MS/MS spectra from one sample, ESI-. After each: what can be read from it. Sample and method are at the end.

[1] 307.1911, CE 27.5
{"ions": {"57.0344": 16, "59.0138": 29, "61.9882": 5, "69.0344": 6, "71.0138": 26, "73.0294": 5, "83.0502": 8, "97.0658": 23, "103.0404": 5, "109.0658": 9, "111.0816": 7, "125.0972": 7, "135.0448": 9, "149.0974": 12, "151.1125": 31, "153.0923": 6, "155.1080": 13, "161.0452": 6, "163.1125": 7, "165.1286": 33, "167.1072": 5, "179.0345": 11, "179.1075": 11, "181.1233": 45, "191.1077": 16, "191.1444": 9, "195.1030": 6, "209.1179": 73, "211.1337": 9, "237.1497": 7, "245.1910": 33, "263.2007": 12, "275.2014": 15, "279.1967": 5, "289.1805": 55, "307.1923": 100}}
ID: Composition C18H27O4-; not identified further.
Peak formulas, by exact mass: 307.1923 precursor; 279.1967 C17H27O3- (loss of CO); 245.1910 C17H25O- (loss of CH2O3); 237.1497 C14H21O3- (loss of C4H6O); 211.1337 C12H19O3- (loss of C6H8O); 209.1179 C12H17O3- (loss of C6H10O); 195.1030 C11H15O3- (loss of C7H12O); 191.1444 C13H19O- (loss of C5H8O3); 191.1077 C12H15O2- (loss of C6H12O2); 181.1233 C11H17O2- (loss of C7H10O2); 179.1075 C11H15O2- (loss of C7H12O2); 179.0345 C9H7O4- (loss of C9H20); 167.1072 C10H15O2- (loss of C8H12O2); 165.1286 C11H17O- (loss of C7H10O3); 163.1125 C11H15O- (loss of C7H12O3); 155.1080 C9H15O2- (loss of C9H12O2); 153.0923 C9H13O2- (loss of C9H14O2); 151.1125 C10H15O- (loss of C8H12O3); 149.0974 C10H13O- (loss of C8H14O3); 135.0448 C8H7O2- (loss of C10H20O2); 125.0972 C8H13O- (loss of C10H14O3); 111.0816 C7H11O- (loss of C11H16O3); 109.0658 C7H9O- (loss of C11H18O3); 103.0404 C4H7O3-; 97.0658 C6H9O-; 83.0502 C5H7O-; 73.0294 C3H5O2-; 71.0138 C3H3O2-; 69.0344 C4H5O-; 59.0138 C2H3O2-; 57.0344 C3H5O-

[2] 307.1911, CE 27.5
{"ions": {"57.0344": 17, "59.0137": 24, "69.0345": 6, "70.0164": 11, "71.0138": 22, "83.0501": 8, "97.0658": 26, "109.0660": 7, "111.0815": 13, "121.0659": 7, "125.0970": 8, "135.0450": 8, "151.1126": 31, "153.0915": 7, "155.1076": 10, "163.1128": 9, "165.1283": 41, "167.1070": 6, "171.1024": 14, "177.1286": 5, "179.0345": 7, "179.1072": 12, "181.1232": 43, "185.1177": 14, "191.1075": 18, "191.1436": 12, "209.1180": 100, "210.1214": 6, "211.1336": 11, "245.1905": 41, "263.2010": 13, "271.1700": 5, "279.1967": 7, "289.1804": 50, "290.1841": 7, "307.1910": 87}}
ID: Composition C18H27O4-; not identified further.
Peak formulas, by exact mass: 307.1910 precursor; 279.1967 C17H27O3- (loss of CO); 271.1700 C18H23O2- (loss of 2 H2O); 211.1336 C12H19O3- (loss of C6H8O); 209.1180 C12H17O3- (loss of C6H10O); 191.1075 C12H15O2- (loss of C6H12O2); 181.1232 C11H17O2- (loss of C7H10O2); 179.0345 C9H7O4- (loss of C9H20); 177.1286 C12H17O- (loss of C6H10O3); 171.1024 C9H15O3- (loss of C9H12O); 165.1283 C11H17O- (loss of C7H10O3); 163.1128 C11H15O- (loss of C7H12O3); 155.1076 C9H15O2- (loss of C9H12O2); 153.0915 C9H13O2- (loss of C9H14O2); 151.1126 C10H15O- (loss of C8H12O3); 135.0450 C8H7O2- (loss of C10H20O2); 125.0970 C8H13O- (loss of C10H14O3); 121.0659 C8H9O- (loss of C10H18O3); 111.0815 C7H11O- (loss of C11H16O3); 109.0660 C7H9O- (loss of C11H18O3); 97.0658 C6H9O-; 83.0501 C5H7O-; 71.0138 C3H3O2-; 69.0345 C4H5O-; 59.0137 C2H3O2-; 57.0344 C3H5O-

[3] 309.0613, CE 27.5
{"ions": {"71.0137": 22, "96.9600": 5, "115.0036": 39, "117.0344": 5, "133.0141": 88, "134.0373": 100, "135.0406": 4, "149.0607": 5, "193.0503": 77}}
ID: Neutral formula C14H14O8 ([M-H]-); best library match feruloyl malate, SMILES COc1cc(C=CC(=O)OC(CC(=O)O)C(=O)O)ccc1O.
Peak formulas, by exact mass: 193.0503 C10H9O4- (loss of C4H4O4); 149.0607 C9H9O2- (loss of C5H4O6); 134.0373 C8H6O2-•; 133.0141 C4H5O5- (loss of C10H8O3); 117.0344 C8H5O- (loss of C6H8O7); 115.0036 C4H3O4- (loss of C10H10O4); 71.0137 C3H3O2-

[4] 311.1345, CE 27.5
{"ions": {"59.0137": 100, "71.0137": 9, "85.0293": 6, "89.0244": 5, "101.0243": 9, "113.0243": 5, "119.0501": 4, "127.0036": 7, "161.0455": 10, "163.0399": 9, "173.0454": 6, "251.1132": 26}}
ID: Composition C12H23O9-; not identified further.
Peak formulas, by exact mass: 163.0399 C9H7O3- (loss of C3H16O6); 161.0455 C6H9O5- (loss of C6H14O4); 127.0036 C5H3O4- (loss of C7H20O5); 119.0501 C8H7O- (loss of C4H16O8); 113.0243 C5H5O3- (loss of C7H18O6); 101.0243 C4H5O3-; 89.0244 C3H5O3-; 85.0293 C4H5O2-; 71.0137 C3H3O2-; 59.0137 C2H3O2-

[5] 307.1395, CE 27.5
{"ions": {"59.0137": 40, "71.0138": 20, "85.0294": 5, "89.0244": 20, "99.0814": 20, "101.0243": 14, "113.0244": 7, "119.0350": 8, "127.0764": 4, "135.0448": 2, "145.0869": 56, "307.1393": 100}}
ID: C13H23O8-; most likely C13H24O8 as [M-H]-. No structure assigned. Likely class: Fatty Acyls.
Peak formulas, by exact mass: 307.1393 precursor; 145.0869 C7H13O3- (loss of C6H10O5); 135.0448 C8H7O2- (loss of C5H16O6); 127.0764 C7H11O2- (loss of C6H12O6); 119.0350 C4H7O4- (loss of C9H16O4); 113.0244 C5H5O3- (loss of C8H18O5); 101.0243 C4H5O3-; 99.0814 C6H11O-; 89.0244 C3H5O3-; 85.0294 C4H5O2-; 71.0138 C3H3O2-; 59.0137 C2H3O2-

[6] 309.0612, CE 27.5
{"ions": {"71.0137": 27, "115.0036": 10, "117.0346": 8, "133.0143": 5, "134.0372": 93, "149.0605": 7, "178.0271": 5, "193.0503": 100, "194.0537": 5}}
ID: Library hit: feruloyl malate; C14H14O8; [M-H]-; COc1cc(C=CC(=O)OC(CC(=O)O)C(=O)O)ccc1O.
Peak formulas, by exact mass: 193.0503 C10H9O4- (loss of C4H4O4); 149.0605 C9H9O2- (loss of C5H4O6); 134.0372 C8H6O2-•; 133.0143 C4H5O5- (loss of C10H8O3); 117.0346 C8H5O- (loss of C6H8O7); 115.0036 C4H3O4- (loss of C10H10O4); 71.0137 C3H3O2-

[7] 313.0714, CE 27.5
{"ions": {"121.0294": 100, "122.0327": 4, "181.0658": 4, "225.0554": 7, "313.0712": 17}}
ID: C17H13O6-; most likely C17H14O6 as [M-H]-. No structure assigned.
Peak formulas, by exact mass: 313.0712 precursor; 225.0554 C14H9O3- (loss of C3H4O3); 181.0658 C13H9O- (loss of C4H4O5); 121.0294 C7H5O2- (loss of C10H8O4)

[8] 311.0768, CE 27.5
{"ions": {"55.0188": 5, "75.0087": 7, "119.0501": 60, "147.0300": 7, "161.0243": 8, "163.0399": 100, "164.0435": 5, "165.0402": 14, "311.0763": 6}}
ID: C14H15O8-; most likely C14H16O8 as [M-H]-. No structure assigned. Likely class: Cinnamic acids and derivatives.
Peak formulas, by exact mass: 311.0763 precursor; 165.0402 C5H9O6- (loss of C9H6O2); 163.0399 C9H7O3- (loss of C5H8O5); 161.0243 C9H5O3- (loss of C5H10O5); 147.0300 C5H7O5- (loss of C9H8O3); 119.0501 C8H7O- (loss of C6H8O7); 75.0087 C2H3O3-; 55.0188 C3H3O-

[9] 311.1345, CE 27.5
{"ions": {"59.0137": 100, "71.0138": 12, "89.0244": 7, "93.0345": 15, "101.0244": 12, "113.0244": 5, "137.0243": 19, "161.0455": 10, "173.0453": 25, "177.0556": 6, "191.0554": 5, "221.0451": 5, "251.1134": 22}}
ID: Composition C12H23O9-; not identified further.
Peak formulas, by exact mass: 251.1134 C10H19O7- (loss of C2H4O2); 177.0556 C10H9O3- (loss of C2H14O6); 161.0455 C6H9O5- (loss of C6H14O4); 137.0243 C7H5O3- (loss of C5H18O6); 113.0244 C5H5O3- (loss of C7H18O6); 101.0244 C4H5O3-; 93.0345 C6H5O-; 89.0244 C3H5O3-; 71.0138 C3H3O2-; 59.0137 C2H3O2-

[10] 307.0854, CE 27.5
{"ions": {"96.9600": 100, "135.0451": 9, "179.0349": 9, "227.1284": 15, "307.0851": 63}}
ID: C12H19O7S-; most likely C12H20O7S as [M-H]-. No structure assigned.
Peak formulas, by exact mass: 307.0851 precursor; 179.0349 C9H7O4- (loss of C3H12O3S); 135.0451 C8H7O2- (loss of C4H12O5S); 96.9600 HO4S-
Candidates for C12H20O7S [M-H]-, with the chance of each: 11-sulfooxy-9,10-dihydrojasmonic acid, CC(CCCC1C(=O)CCC1CC(=O)O)OS(=O)(=O)O: 0.16; 12-sulfooxy-9,10-dihydrojasmonic acid, O=C(O)CC1CCC(=O)C1CCCCCOS(=O)(=O)O: 0.06; other: 0.78

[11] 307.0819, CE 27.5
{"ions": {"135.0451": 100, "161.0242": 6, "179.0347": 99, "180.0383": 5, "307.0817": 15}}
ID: C15H15O7-; most likely C15H16O7 as [M-H]-. No structure assigned.
Peak formulas, by exact mass: 307.0817 precursor; 179.0347 C9H7O4- (loss of C6H8O3); 161.0242 C9H5O3- (loss of C6H10O4); 135.0451 C8H7O2- (loss of C7H8O5)

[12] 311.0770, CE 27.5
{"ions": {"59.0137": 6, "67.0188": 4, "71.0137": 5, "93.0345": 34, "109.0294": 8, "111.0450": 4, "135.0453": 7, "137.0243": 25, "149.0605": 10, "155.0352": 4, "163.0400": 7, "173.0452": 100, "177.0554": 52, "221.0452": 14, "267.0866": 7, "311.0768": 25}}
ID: Composition C14H15O8-; not identified further.
Peak formulas, by exact mass: 311.0768 precursor; 221.0452 C11H9O5- (loss of C3H6O3); 177.0554 C10H9O3- (loss of C4H6O5); 173.0452 C7H9O5- (loss of C7H6O3); 163.0400 C9H7O3- (loss of C5H8O5); 155.0352 C7H7O4- (loss of C7H8O4); 149.0605 C9H9O2- (loss of C5H6O6); 137.0243 C7H5O3- (loss of C7H10O5); 135.0453 C8H7O2- (loss of C6H8O6); 111.0450 C6H7O2-; 109.0294 C6H5O2-; 93.0345 C6H5O-; 71.0137 C3H3O2-; 67.0188 C4H3O-; 59.0137 C2H3O2-

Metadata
Source given for the study: Osmanthus fragrans
Acquired on: Q Exactive
Dataset: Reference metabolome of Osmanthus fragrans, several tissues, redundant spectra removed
